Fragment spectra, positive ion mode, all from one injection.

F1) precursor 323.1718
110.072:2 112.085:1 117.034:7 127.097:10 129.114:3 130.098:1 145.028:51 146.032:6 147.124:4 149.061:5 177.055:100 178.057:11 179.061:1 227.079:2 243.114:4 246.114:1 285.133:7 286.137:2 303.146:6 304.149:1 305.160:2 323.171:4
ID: Likely formula C15H22N4O4 ([M+H]+, ion C15H23N4O4+). Class: Cinnamic acids and derivatives. (p = 0.97). Retention time: 2.7 min.
Possible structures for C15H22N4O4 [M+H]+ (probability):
  COc1cc(C=CC(=O)NCCC(O)CNC(=N)N)ccc1O (in silico): 0.11
  COc1cc(C=CC(=O)NCC(O)CCNC(=N)N)ccc1O (in silico): 0.03
  other: 0.86
Fragment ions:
  323.171 C15H23N4O4+ precursor
  177.055 C10H9O3+
  149.061 C9H9O2+
  145.028 C9H5O2+
  127.097 C5H11N4+
  117.034 C8H5O+

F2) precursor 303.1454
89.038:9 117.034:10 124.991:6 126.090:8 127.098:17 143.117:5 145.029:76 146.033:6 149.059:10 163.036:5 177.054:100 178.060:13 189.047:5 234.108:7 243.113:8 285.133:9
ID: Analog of Feruloyl agmatine (COc1cc(C=CC(=O)NCCCCN=C(N)N)ccc1O); mass difference -4.0313, -H4. Ion C15H19N4O3+, neutral C15H18N4O3. The formula is firmer than the structure. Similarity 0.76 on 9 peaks. Retention time: 2.7 min.
Fragment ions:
  243.113 C14H15N2O2+ loss of CH4N2O
  177.054 C10H9O3+
  145.029 C9H5O2+
  127.098 C5H11N4+
  117.034 C8H5O+

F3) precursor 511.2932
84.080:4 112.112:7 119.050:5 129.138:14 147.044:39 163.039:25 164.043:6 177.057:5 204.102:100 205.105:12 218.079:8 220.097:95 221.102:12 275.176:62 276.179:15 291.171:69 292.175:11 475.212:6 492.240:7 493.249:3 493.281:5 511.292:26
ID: Likely formula C28H38N4O5 ([M+H]+, ion C28H39N4O5+). Class: Cinnamic acids and derivatives. (p = 0.94). Retention time: 2.8 min.
Possible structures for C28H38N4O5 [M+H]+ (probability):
  NCCCNCCCCNCCCN(C(=O)C=Cc1ccc(O)cc1)C(=O)C=Cc1ccc(O)c(O)c1: 0.27
  O=C(C=Cc1ccc(O)cc1)NCCCNCCCCNCCCNC(=O)C=Cc1ccc(O)c(O)c1 (in silico): 0.07
  other: 0.66
Fragment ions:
  511.292 C28H39N4O5+ precursor
  493.281 C28H37N4O4+ loss of H2O
  291.171 C16H23N2O3+
  275.176 C16H23N2O2+
  220.097 C12H14NO3+
  204.102 C12H14NO2+
  163.039 C9H7O3+
  147.044 C9H7O2+
  129.138 C7H17N2+
  112.112 C7H14N+

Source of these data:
Organism: Acinonyx jubatus
MS platform: maXis
Material: Grass mix - kikuya / bermuda
Data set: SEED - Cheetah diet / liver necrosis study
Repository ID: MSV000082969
